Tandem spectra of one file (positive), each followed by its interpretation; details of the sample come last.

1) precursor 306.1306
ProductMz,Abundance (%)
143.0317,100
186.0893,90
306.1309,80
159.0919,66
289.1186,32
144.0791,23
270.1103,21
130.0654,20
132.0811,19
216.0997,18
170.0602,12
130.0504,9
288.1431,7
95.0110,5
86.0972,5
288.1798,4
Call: Likely formula C14H21NO5 ([M+Na]+, ion C14H21NNaO5+). Estimated probability 0.96. Eluted at 1.5 min.
Peaks: 86.0972 C5H12N+ | 95.0110 C3H4NaO2+ | 130.0504 C5H8NO3+ | 130.0654 C9H8N+ | 132.0811 C9H10N+ | 143.0317 C4H8NaO4+ | 144.0791 C8H11NNa+ | 170.0602 C11H8NO+ | 186.0893 C10H13NNaO+ | 216.0997 C11H15NNaO2+ (loss of C3H6O3) | 306.1309 precursor
Ranked candidates for C14H21NO5 [M+Na]+: 3,4,5,6-tetrahydroxy-2-(2-phenylethylamino)hexanal, O=CC(NCCc1ccccc1)C(O)C(O)C(O)CO (16%) | something else (84%)

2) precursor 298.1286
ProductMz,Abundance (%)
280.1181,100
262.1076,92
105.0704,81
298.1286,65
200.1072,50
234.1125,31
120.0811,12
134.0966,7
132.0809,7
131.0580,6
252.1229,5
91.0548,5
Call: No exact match. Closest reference: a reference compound, O=C(O)CCCC(NCC(O)c1ccccc1)C(=O)O ([M+H]+ 282.1336), shifted by +15.9949 (+O). So [M+H]+ of C14H19NO6. The scaffold is a hypothesis. Eluted at 1.5 min.
Peaks: 91.0548 C7H7+ | 105.0704 C8H9+ | 120.0811 C8H10N+ | 200.1072 C13H14NO+ (loss of CH6O5) | 234.1125 C13H16NO3+ (loss of CH2O2 + H2O) | 262.1076 C14H16NO4+ (loss of 2 H2O) | 280.1181 C14H18NO5+ (loss of H2O) | 298.1286 precursor

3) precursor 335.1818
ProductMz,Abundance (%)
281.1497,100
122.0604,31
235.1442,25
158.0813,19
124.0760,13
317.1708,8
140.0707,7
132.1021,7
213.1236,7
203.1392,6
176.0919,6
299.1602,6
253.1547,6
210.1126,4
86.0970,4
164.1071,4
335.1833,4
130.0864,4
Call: Likely formula C14H26N2O7 ([M+H]+, ion C14H27N2O7+). Estimated probability 0.86. Eluted at 1.5 min.
Peaks: 86.0970 C5H12N+ | 122.0604 C7H8NO+ | 124.0760 C7H10NO+ | 130.0864 C6H12NO2+ | 132.1021 C6H14NO2+ | 140.0707 C7H10NO2+ | 158.0813 C7H12NO3+ | 164.1071 C10H14NO+ | 176.0919 C7H14NO4+ | 203.1392 C9H19N2O3+ | 210.1126 C11H16NO3+ | 213.1236 C10H17N2O3+ | 235.1442 C13H19N2O2+ | 253.1547 C13H21N2O3+ (loss of CH6O4) | 281.1497 C14H21N2O4+ (loss of 3 H2O) | 299.1602 C14H23N2O5+ (loss of 2 H2O) | 317.1708 C14H25N2O6+ (loss of H2O) | 335.1833 precursor

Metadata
Sample origin: Mus musculus
MS platform: Q Exactive
Preparation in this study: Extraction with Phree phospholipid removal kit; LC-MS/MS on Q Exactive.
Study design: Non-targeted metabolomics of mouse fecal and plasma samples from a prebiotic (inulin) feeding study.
This injection: material: feces; extract: Phree phospholipid removal kit; treatment: inulin prebiotic
Title: Plasma and Fecal Samples
Accession: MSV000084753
